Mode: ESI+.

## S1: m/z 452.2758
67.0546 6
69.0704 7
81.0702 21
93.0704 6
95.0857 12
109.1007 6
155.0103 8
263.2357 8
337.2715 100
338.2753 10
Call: The ion is C21H43NO7P+. Likely class: Glycerophospholipids. (p = 0.98). tR 12.9 min.
Annotated peaks: 67.0546: C5H7+; 69.0704: C5H9+; 81.0702: C6H9+; 93.0704: C7H9+; 95.0857: C7H11+; 109.1007: C8H13+; 155.0103: C3H8O5P+; 263.2357: C18H31O+

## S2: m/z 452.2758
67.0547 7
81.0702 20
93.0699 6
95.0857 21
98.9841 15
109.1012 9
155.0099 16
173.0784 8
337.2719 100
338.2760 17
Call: The ion is C21H43NO7P+. (p = 0.98). tR 13.0 min.
Annotated peaks: 67.0547: C5H7+; 81.0702: C6H9+; 93.0699: C7H9+; 95.0857: C7H11+; 98.9841: H4O4P+; 109.1012: C8H13+; 155.0099: C3H8O5P+

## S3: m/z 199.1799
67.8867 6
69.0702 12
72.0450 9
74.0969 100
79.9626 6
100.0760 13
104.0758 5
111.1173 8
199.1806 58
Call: C11H23N2O+; most likely C11H22N2O as [M+H]+. No structure assigned. (p = 0.93). tR 13.1 min.
Candidates for C11H22N2O [M+H]+, with the chance of each: 3-cyclohexyl-1,1-diethylurea, CCN(CC)C(=O)NC1CCCCC1: 0.20; other: 0.80
Annotated peaks: 69.0702: C5H9+; 72.0450: C3H6NO+; 74.0969: C4H12N+; 100.0760: C5H10NO+ loss of C6H13N; 111.1173: C8H15+ loss of C3H8N2O; 199.1806: C11H23N2O+ precursor

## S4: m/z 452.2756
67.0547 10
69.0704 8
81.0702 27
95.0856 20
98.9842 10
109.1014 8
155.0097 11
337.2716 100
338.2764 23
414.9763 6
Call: The ion is C21H43NO7P+. (p = 0.98). tR 13.2 min.
Annotated peaks: 67.0547: C5H7+; 69.0704: C5H9+; 81.0702: C6H9+; 95.0856: C7H11+; 98.9842: H4O4P+; 109.1014: C8H13+; 155.0097: C3H8O5P+

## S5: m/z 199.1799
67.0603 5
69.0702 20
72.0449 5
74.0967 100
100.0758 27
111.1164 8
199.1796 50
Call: C11H23N2O+; most likely C11H22N2O as [M+H]+. No structure assigned. (p = 0.94). tR 13.2 min.
Candidates for C11H22N2O [M+H]+, with the chance of each: 3-cyclohexyl-1,1-diethylurea, CCN(CC)C(=O)NC1CCCCC1: 0.20; other: 0.80
Annotated peaks: 69.0702: C5H9+; 72.0449: C3H6NO+; 74.0967: C4H12N+; 100.0758: C5H10NO+ loss of C6H13N; 111.1164: C8H15+ loss of C3H8N2O; 199.1796: C11H23N2O+ precursor

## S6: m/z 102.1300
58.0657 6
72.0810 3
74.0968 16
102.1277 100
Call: C6H16N+; most likely C6H15N as [M+H]+. No structure assigned. (p = 0.90). tR 13.4 min.
Candidates for C6H15N [M+H]+, with the chance of each: Triethylamine, CCN(CC)CC: 0.33; hexylamine, CCCCCCN: 0.23; methanidyl(pentan-2-yl)azanium, [CH2-][NH2+]C(C)CCC: 0.06; N,N-dimethylbutylamine, CCCCN(C)C: 0.03; other: 0.35
Annotated peaks: 58.0657: C3H8N+ loss of C3H8; 72.0810: C4H10N+ loss of C2H6; 74.0968: C4H12N+ loss of C2H4; 102.1277: C6H16N+ precursor

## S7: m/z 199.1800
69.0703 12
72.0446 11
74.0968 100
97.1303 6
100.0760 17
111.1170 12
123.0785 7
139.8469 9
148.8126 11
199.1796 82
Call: C11H23N2O+; most likely C11H22N2O as [M+H]+. No structure assigned. (p = 0.92). tR 13.4 min.
Candidates for C11H22N2O [M+H]+, with the chance of each: 3-cyclohexyl-1,1-diethylurea, CCN(CC)C(=O)NC1CCCCC1: 0.20; other: 0.80
Annotated peaks: 69.0703: C5H9+; 72.0446: C3H6NO+; 74.0968: C4H12N+; 100.0760: C5H10NO+ loss of C6H13N; 111.1170: C8H15+ loss of C3H8N2O; 199.1796: C11H23N2O+ precursor

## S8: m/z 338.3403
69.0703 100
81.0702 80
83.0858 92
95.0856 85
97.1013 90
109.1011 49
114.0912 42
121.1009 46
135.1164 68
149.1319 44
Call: The ion is C22H44NO+. May be an in-source fragment. (p = 1.00). tR 13.7 min.
Annotated peaks: 69.0703: C5H9+; 81.0702: C6H9+; 83.0858: C6H11+; 95.0856: C7H11+; 97.1013: C7H13+; 109.1011: C8H13+; 114.0912: C6H12NO+; 121.1009: C9H13+; 135.1164: C10H15+; 149.1319: C11H17+

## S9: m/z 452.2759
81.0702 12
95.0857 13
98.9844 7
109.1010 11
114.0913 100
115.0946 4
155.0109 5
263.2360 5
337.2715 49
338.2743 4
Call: The ion is C21H43NO7P+. (p = 0.92). tR 13.7 min.
Annotated peaks: 81.0702: C6H9+; 95.0857: C7H11+; 98.9844: H4O4P+; 109.1010: C8H13+; 155.0109: C3H8O5P+; 263.2360: C18H31O+

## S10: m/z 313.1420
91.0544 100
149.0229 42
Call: Benzyl butyl phthalate, CCCCOC(=O)c1ccccc1C(=O)OCc1ccccc1 or a close isomer (C19H20O4, [M+H]+). (p = 0.98). tR 13.7 min.
Candidates for C19H20O4 [M+H]+, with the chance of each: Benzyl butyl phthalate, CCCCOC(=O)c1ccccc1C(=O)OCc1ccccc1: 0.48; other: 0.52
Annotated peaks: 91.0544: C7H7+; 149.0229: C8H5O3+

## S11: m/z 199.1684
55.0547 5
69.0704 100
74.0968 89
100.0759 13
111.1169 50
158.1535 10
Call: C12H23O2+; most likely C12H22O2 as [M+H]+. No structure assigned. (p = 0.97). tR 13.8 min.
Annotated peaks: 55.0547: C4H7+; 69.0704: C5H9+; 111.1169: C8H15+ loss of C4H8O2

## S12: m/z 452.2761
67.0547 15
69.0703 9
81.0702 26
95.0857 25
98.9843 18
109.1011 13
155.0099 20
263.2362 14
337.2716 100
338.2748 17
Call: The ion is C21H43NO7P+. (p = 0.99). tR 13.9 min.
Annotated peaks: 67.0547: C5H7+; 69.0703: C5H9+; 81.0702: C6H9+; 95.0857: C7H11+; 98.9843: H4O4P+; 109.1011: C8H13+; 155.0099: C3H8O5P+; 263.2362: C18H31O+

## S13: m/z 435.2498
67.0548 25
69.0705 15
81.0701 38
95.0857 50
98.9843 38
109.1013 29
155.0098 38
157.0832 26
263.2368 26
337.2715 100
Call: C21H40O7P+; most likely C21H39O7P as [M+H]+. No structure assigned. Likely class: Glycerophospholipids. (p = 0.93). tR 13.9 min.
Annotated peaks: 67.0548: C5H7+; 69.0705: C5H9+; 81.0701: C6H9+; 95.0857: C7H11+; 98.9843: H4O4P+; 109.1013: C8H13+; 155.0098: C3H8O5P+; 263.2368: C18H31O+; 337.2715: C21H37O3+ loss of H3PO4

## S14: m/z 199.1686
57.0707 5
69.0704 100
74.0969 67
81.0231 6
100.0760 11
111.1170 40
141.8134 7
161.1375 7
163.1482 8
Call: C12H23O2+; most likely C12H22O2 as [M+H]+. No structure assigned. (p = 0.95). tR 14.0 min.
Annotated peaks: 57.0707: C4H9+; 69.0704: C5H9+; 111.1170: C8H15+ loss of C4H8O2; 163.1482: C12H19+ loss of 2 H2O

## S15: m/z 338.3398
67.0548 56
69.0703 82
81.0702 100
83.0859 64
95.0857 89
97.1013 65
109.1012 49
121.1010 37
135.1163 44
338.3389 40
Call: [M+H]+ of FA 22:1 amide, C22H43NO; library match, given at the level the spectrum supports. tR 14.0 min.
Annotated peaks: 67.0548: C5H7+; 69.0703: C5H9+; 81.0702: C6H9+; 83.0859: C6H11+; 95.0857: C7H11+; 97.1013: C7H13+; 109.1012: C8H13+; 121.1010: C9H13+; 135.1163: C10H15+; 338.3389: C22H44NO+ precursor

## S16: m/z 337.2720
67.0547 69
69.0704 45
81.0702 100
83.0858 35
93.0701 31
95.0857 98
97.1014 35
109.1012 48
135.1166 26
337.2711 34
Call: Lipid MG 18:2 (C21H38O4, [M+H-H2O]+); chains and positions are not fixed. (p = 0.91). tR 14.0 min.
Annotated peaks: 67.0547: C5H7+; 69.0704: C5H9+; 81.0702: C6H9+; 83.0858: C6H11+; 93.0701: C7H9+; 95.0857: C7H11+; 97.1014: C7H13+; 109.1012: C8H13+; 135.1166: C10H15+; 337.2711: C21H37O3+ precursor

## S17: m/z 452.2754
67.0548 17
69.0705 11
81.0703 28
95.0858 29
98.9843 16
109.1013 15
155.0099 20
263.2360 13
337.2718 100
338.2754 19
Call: The ion is C21H43NO7P+. (p = 0.99). tR 14.1 min.
Annotated peaks: 67.0548: C5H7+; 69.0705: C5H9+; 81.0703: C6H9+; 95.0858: C7H11+; 98.9843: H4O4P+; 109.1013: C8H13+; 155.0099: C3H8O5P+; 263.2360: C18H31O+

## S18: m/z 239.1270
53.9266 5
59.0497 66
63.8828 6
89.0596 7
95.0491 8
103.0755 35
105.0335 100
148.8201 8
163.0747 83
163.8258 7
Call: C13H19O4+; most likely C13H18O4 as [M+H]+. No structure assigned. (p = 0.98). tR 14.1 min.
Candidates for C13H18O4 [M+H]+, with the chance of each: 2-[2-(2-methoxyethoxy)ethoxy]-1-phenylethanone, COCCOCCOCC(=O)c1ccccc1: 0.14; 1-(2-hydroxypropoxy)propan-2-yl benzoate, CC(O)COCC(C)OC(=O)c1ccccc1: 0.09; other: 0.77
Annotated peaks: 59.0497: C3H7O+; 89.0596: C4H9O2+; 95.0491: C6H7O+; 103.0755: C5H11O2+; 105.0335: C7H5O+; 163.0747: C10H11O2+ loss of C3H8O2

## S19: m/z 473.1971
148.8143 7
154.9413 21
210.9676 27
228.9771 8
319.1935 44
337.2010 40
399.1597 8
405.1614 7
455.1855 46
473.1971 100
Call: No confident match or formula. tR 14.2 min.

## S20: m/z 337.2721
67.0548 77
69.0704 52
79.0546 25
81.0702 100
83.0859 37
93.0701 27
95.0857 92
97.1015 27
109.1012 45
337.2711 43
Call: Lipid MG 18:2 (C21H38O4, [M+H-H2O]+); chains and positions are not fixed. (p = 0.91). tR 14.2 min.
Annotated peaks: 67.0548: C5H7+; 69.0704: C5H9+; 79.0546: C6H7+; 81.0702: C6H9+; 83.0859: C6H11+; 93.0701: C7H9+; 95.0857: C7H11+; 97.1015: C7H13+; 109.1012: C8H13+; 337.2711: C21H37O3+ precursor

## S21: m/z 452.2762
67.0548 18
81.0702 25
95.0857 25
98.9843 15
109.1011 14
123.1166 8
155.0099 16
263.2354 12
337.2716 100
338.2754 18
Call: The ion is C21H43NO7P+. (p = 0.99). tR 14.2 min.
Annotated peaks: 67.0548: C5H7+; 81.0702: C6H9+; 95.0857: C7H11+; 98.9843: H4O4P+; 109.1011: C8H13+; 123.1166: C9H15+; 155.0099: C3H8O5P+; 263.2354: C18H31O+

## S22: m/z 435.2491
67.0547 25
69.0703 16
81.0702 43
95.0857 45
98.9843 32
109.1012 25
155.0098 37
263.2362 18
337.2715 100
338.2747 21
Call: C21H40O7P+; most likely C21H39O7P as [M+H]+. No structure assigned. (p = 0.94). tR 14.3 min.
Annotated peaks: 67.0547: C5H7+; 69.0703: C5H9+; 81.0702: C6H9+; 95.0857: C7H11+; 98.9843: H4O4P+; 109.1012: C8H13+; 155.0098: C3H8O5P+; 263.2362: C18H31O+; 337.2715: C21H37O3+ loss of H3PO4

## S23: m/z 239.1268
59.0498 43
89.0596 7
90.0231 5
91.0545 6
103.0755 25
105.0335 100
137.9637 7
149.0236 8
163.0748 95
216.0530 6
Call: C13H19O4+; most likely C13H18O4 as [M+H]+. No structure assigned. (p = 0.98). tR 14.3 min.
Candidates for C13H18O4 [M+H]+, with the chance of each: 2-[2-(2-methoxyethoxy)ethoxy]-1-phenylethanone, COCCOCCOCC(=O)c1ccccc1: 0.14; 1-(2-hydroxypropoxy)propan-2-yl benzoate, CC(O)COCC(C)OC(=O)c1ccccc1: 0.09; other: 0.77
Annotated peaks: 59.0498: C3H7O+; 89.0596: C4H9O2+; 91.0545: C7H7+; 103.0755: C5H11O2+; 105.0335: C7H5O+; 163.0748: C10H11O2+ loss of C3H8O2

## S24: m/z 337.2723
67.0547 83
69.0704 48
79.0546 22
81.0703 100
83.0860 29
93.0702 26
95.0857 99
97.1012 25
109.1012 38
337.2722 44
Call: Lipid MG 18:2 (C21H38O4, [M+H-H2O]+); chains and positions are not fixed. (p = 0.91). tR 14.4 min.
Annotated peaks: 67.0547: C5H7+; 69.0704: C5H9+; 79.0546: C6H7+; 81.0703: C6H9+; 83.0860: C6H11+; 93.0702: C7H9+; 95.0857: C7H11+; 97.1012: C7H13+; 109.1012: C8H13+; 337.2722: C21H37O3+ precursor

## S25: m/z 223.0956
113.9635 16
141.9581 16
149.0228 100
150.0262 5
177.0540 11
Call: C12H14O4, seen as [M+H]+; assigned to Diethyl phthalate, CCOC(=O)c1ccccc1C(=O)OCC. (p = 0.95). tR 14.4 min.
Candidates for C12H14O4 [M+H]+, with the chance of each: Diethyl phthalate, CCOC(=O)c1ccccc1C(=O)OCC: 0.95; other: 0.05
Annotated peaks: 149.0228: C8H5O3+ loss of C4H10O; 177.0540: C10H9O3+ loss of C2H6O

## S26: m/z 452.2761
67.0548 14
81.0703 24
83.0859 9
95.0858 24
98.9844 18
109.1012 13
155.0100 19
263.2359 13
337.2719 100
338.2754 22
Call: The ion is C21H43NO7P+. (p = 0.99). tR 14.4 min.
Annotated peaks: 67.0548: C5H7+; 81.0703: C6H9+; 83.0859: C6H11+; 95.0858: C7H11+; 98.9844: H4O4P+; 109.1012: C8H13+; 155.0100: C3H8O5P+; 263.2359: C18H31O+

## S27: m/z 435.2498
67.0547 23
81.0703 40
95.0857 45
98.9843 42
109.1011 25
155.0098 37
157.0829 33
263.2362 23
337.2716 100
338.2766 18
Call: C21H40O7P+; most likely C21H39O7P as [M+H]+. No structure assigned. (p = 0.93). tR 14.5 min.
Annotated peaks: 67.0547: C5H7+; 81.0703: C6H9+; 95.0857: C7H11+; 98.9843: H4O4P+; 109.1011: C8H13+; 155.0098: C3H8O5P+; 263.2362: C18H31O+; 337.2716: C21H37O3+ loss of H3PO4

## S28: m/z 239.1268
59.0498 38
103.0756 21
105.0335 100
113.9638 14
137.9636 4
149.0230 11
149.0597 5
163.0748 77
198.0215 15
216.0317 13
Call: C13H19O4+; most likely C13H18O4 as [M+H]+. No structure assigned. (p = 0.96). tR 14.5 min.
Candidates for C13H18O4 [M+H]+, with the chance of each: 2-[2-(2-methoxyethoxy)ethoxy]-1-phenylethanone, COCCOCCOCC(=O)c1ccccc1: 0.14; 1-(2-hydroxypropoxy)propan-2-yl benzoate, CC(O)COCC(C)OC(=O)c1ccccc1: 0.09; other: 0.77
Annotated peaks: 59.0498: C3H7O+; 103.0756: C5H11O2+; 105.0335: C7H5O+; 149.0597: C9H9O2+ loss of C4H10O2; 163.0748: C10H11O2+ loss of C3H8O2

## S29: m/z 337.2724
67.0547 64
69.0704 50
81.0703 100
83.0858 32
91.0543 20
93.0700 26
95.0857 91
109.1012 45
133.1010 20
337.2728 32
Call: Lipid MG 18:2 (C21H38O4, [M+H-H2O]+); chains and positions are not fixed. (p = 0.90). tR 14.6 min.
Annotated peaks: 67.0547: C5H7+; 69.0704: C5H9+; 81.0703: C6H9+; 83.0858: C6H11+; 91.0543: C7H7+; 93.0700: C7H9+; 95.0857: C7H11+; 109.1012: C8H13+; 133.1010: C10H13+; 337.2728: C21H37O3+ precursor

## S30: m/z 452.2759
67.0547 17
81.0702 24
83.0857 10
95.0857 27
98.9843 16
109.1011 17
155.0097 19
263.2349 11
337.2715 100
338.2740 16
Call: The ion is C21H43NO7P+. (p = 0.99). tR 14.6 min.
Annotated peaks: 67.0547: C5H7+; 81.0702: C6H9+; 83.0857: C6H11+; 95.0857: C7H11+; 98.9843: H4O4P+; 109.1011: C8H13+; 155.0097: C3H8O5P+; 263.2349: C18H31O+

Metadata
The study covers: Bacteria, Fungi
Mass spectrometer: Q Exactive Plus
Preparation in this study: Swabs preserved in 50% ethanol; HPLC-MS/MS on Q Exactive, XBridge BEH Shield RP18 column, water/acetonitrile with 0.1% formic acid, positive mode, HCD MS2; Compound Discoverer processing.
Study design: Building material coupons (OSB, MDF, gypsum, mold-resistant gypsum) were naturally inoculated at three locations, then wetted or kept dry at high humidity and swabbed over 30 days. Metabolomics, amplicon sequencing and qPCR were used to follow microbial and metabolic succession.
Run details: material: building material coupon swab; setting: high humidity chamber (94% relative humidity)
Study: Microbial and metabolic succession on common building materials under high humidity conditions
Keywords: metabolomics, built environment
